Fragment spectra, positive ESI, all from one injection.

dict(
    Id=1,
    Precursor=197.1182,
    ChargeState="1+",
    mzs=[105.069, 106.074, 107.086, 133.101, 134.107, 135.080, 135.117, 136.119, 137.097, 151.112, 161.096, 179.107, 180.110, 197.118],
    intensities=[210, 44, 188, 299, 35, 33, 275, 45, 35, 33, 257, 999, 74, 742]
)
C11H16O3, seen as [M+H]+. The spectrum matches Loliolide, CC1(C)CC(O)CC2(C)OC(=O)C=C12 (MSI level 2). Retention 2.8 min.
Fragment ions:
105.069: C8H9+
107.086: C8H11+
133.101: C10H13+
135.080: C9H11O+
135.117: C10H15+
137.097: C9H13O+
151.112: C10H15O+
161.096: C11H13O+
179.107: C11H15O2+
197.118: C11H17O3+ precursor

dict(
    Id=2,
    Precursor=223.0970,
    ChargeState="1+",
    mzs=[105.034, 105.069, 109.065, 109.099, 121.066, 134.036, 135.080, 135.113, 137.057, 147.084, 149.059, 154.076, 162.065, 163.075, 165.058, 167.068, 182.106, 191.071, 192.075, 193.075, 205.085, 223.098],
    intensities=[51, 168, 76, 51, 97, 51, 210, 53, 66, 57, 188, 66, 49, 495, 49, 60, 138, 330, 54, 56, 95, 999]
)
Ion formula C12H15O4+; adduct and structure open. Confidence 1.00. Retention 2.8 min.
Fragment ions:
105.034: C7H5O+
105.069: C8H9+
109.065: C7H9O+
134.036: C8H6O2+•
135.080: C9H11O+
149.059: C9H9O2+
163.075: C10H11O2+
191.071: C11H11O3+
205.085: C12H13O3+
223.098: C12H15O4+ precursor

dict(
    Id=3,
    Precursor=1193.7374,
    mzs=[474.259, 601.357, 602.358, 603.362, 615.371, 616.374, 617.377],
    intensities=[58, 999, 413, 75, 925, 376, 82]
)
No confident match or formula. Retention 3.1 min.

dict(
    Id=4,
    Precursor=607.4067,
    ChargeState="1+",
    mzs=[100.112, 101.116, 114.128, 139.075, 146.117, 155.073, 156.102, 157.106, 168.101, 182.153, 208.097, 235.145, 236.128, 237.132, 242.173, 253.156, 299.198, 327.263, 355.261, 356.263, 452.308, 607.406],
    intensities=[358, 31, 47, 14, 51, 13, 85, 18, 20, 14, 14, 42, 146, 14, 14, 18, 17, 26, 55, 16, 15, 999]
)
Ion C32H55N4O7+, likely [M+H]+ of C32H54N4O7; structure open. Class: Peptidomimetics. Confidence 0.91. Retention 3.2 min.
Fragment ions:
100.112: C6H14N+
114.128: C7H16N+
146.117: C7H16NO2+
156.102: C8H14NO2+
235.145: C13H19N2O2+
236.128: C13H18NO3+
253.156: C13H21N2O3+
299.198: C15H27N2O4+
327.263: C18H35N2O3+
607.406: C32H55N4O7+ precursor

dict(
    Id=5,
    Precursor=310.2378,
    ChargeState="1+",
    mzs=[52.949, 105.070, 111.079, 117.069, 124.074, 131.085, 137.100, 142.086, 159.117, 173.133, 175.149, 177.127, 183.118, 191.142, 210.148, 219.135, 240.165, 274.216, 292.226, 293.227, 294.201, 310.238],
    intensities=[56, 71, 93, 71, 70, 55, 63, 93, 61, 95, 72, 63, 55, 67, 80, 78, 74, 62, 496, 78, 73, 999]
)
Ion formula C18H32NO3+; adduct and structure open. Confidence 0.95. Retention 3.2 min.
Fragment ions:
105.070: C8H9+
111.079: C7H11O+
117.069: C9H9+
131.085: C10H11+
142.086: C7H12NO2+
159.117: C12H15+
175.149: C13H19+
177.127: C12H17O+
191.142: C13H19O+
210.148: C12H20NO2+
274.216: C18H28NO+
292.226: C18H30NO2+
310.238: C18H32NO3+ precursor

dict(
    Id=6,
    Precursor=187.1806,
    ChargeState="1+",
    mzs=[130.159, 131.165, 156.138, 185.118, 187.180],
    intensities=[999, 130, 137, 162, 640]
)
Ion C10H23N2O+, likely [M+H]+ of C10H22N2O; structure open. Confidence 0.97. Retention 3.2 min.
Fragment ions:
130.159: C8H20N+
156.138: C9H18NO+
187.180: C10H23N2O+ precursor
Possible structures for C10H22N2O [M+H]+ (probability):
1,1-dibutyl-3-methylurea, CCCCN(CCCC)C(=O)NC (0.14)
other (0.86)

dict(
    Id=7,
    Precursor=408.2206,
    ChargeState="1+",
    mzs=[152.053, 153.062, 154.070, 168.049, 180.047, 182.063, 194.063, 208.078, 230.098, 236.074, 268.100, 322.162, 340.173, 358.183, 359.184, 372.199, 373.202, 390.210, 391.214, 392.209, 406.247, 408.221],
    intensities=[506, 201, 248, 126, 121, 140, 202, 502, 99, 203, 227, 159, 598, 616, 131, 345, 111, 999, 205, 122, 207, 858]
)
Ion formula C22H34NO4S+; adduct and structure open. Confidence 0.91. Retention 3.3 min.
Fragment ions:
152.053: C8H10NS+
180.047: C9H10NOS+
182.063: C9H12NOS+
194.063: C10H12NOS+
208.078: C11H14NOS+
236.074: C12H14NO2S+
268.100: C13H18NO3S+
322.162: C21H24NS+
340.173: C21H26NOS+
358.183: C21H28NO2S+
372.199: C22H30NO2S+
390.210: C22H32NO3S+
408.221: C22H34NO4S+ precursor

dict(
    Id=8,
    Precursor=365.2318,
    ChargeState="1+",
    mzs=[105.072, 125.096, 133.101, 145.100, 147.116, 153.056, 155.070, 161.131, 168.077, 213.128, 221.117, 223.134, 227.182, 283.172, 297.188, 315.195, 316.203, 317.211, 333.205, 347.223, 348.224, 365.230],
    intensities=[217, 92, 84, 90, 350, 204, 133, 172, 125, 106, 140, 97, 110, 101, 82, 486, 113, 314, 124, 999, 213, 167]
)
Tentative composition C21H33O5+. Confidence 0.85. Retention 3.6 min.
Fragment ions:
125.096: C8H13O+
133.101: C10H13+
147.116: C11H15+
155.070: C8H11O3+
161.131: C12H17+
168.077: C9H12O3+•
221.117: C13H17O3+
223.134: C13H19O3+
315.195: C20H27O3+
316.203: C20H28O3+•
317.211: C20H29O3+
333.205: C20H29O4+
347.223: C21H31O4+
365.230: C21H33O5+ precursor

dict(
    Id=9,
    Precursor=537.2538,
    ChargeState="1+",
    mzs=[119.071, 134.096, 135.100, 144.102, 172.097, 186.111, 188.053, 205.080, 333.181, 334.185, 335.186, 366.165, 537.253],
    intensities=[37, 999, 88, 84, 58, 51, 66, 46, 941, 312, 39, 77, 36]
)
Ion C29H37N4O4S+, likely [M+H]+ of C29H36N4O4S; structure open. Confidence 0.90. Retention 3.6 min.
Fragment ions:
134.096: C9H12N+
144.102: C7H14NO2+
172.097: C8H14NO3+
186.111: C9H16NO3+
188.053: C11H10NS+
205.080: C11H13N2S+
333.181: C18H25N2O4+
537.253: C29H37N4O4S+ precursor
Possible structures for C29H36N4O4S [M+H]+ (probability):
CC(O)C(=O)NC(C(=O)N(C)C(Cc1ccccc1)C(=O)NC(Cc1ccccc1)c1nccs1)C(C)C (in silico) (0.08)
COCC(=O)NC(C(=O)N(C)C(Cc1ccccc1)C(=O)NC(Cc1ccccc1)c1nccs1)C(C)C (in silico) (0.04)
other (0.88)

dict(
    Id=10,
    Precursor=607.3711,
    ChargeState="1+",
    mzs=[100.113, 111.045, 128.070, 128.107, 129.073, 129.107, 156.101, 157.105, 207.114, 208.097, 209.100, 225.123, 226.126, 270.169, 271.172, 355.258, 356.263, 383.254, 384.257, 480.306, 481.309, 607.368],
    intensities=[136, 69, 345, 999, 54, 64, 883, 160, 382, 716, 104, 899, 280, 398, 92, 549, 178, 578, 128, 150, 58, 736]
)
Ion C31H51N4O8+, likely [M+H]+ of C31H50N4O8; structure open. Class: Peptidomimetics. Confidence 0.91. Retention 4.0 min.
Fragment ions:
128.070: C6H10NO2+
128.107: C7H14NO+
156.101: C8H14NO2+
208.097: C11H14NO3+
225.123: C11H17N2O3+
270.169: C14H24NO4+
355.258: C19H35N2O4+
383.254: C20H35N2O5+
480.306: C25H42N3O6+
607.368: C31H51N4O8+ precursor

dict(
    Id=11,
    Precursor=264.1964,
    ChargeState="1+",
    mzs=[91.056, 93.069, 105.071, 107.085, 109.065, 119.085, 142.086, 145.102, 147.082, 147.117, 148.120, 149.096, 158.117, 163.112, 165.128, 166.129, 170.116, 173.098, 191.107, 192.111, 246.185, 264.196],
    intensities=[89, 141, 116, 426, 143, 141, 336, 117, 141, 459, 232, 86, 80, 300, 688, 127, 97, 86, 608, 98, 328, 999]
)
Ion formula C16H26NO2+; adduct and structure open. Confidence 1.00. Retention 4.2 min.
Fragment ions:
93.069: C7H9+
107.085: C8H11+
109.065: C7H9O+
119.085: C9H11+
142.086: C7H12NO2+
145.102: C11H13+
147.117: C11H15+
149.096: C10H13O+
158.117: C8H16NO2+
163.112: C11H15O+
165.128: C11H17O+
191.107: C12H15O2+
246.185: C16H24NO+
264.196: C16H26NO2+ precursor

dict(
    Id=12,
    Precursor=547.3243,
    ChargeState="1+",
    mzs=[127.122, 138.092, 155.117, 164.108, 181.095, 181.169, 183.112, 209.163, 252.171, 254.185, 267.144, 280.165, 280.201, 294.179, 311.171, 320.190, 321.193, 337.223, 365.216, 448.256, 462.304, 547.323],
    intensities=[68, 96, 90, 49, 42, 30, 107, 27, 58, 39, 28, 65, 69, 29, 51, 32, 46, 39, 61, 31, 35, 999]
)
Ion C27H43N6O6+, likely [M+H]+ of C27H42N6O6; structure open. Confidence 0.92. Retention 4.6 min.
Fragment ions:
138.092: C8H12NO+
155.117: C8H15N2O+
164.108: C10H14NO+
181.169: C11H21N2+
209.163: C10H19N5+•
252.171: C13H22N3O2+
254.185: C13H24N3O2+
267.144: C12H19N4O3+
280.165: C14H22N3O3+
280.201: C15H26N3O2+
311.171: C14H23N4O4+
320.190: C21H24N2O+•
337.223: C17H29N4O3+
448.256: C22H34N5O5+
462.304: C24H40N5O4+
547.323: C27H43N6O6+ precursor
Possible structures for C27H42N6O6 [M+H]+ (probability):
Westiellamide, CC(C)C1NC(=O)C2N=C(OC2C)C(C(C)C)NC(=O)C2N=C(OC2C)C(C(C)C)NC(=O)C2N=C1OC2C (0.32)
other (0.68)

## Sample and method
Sample origin: Cyanobacteria
Instrument: maXis
Study design: A library of fractions from cyanobacterial collections was profiled by LC-MS/MS for natural product discovery on plates 32, 33 and 34. Runs are fractions of different collections plus solvent blanks; no experimental groups are compared.
Project: Cyanobacteria Plate 32 33 34
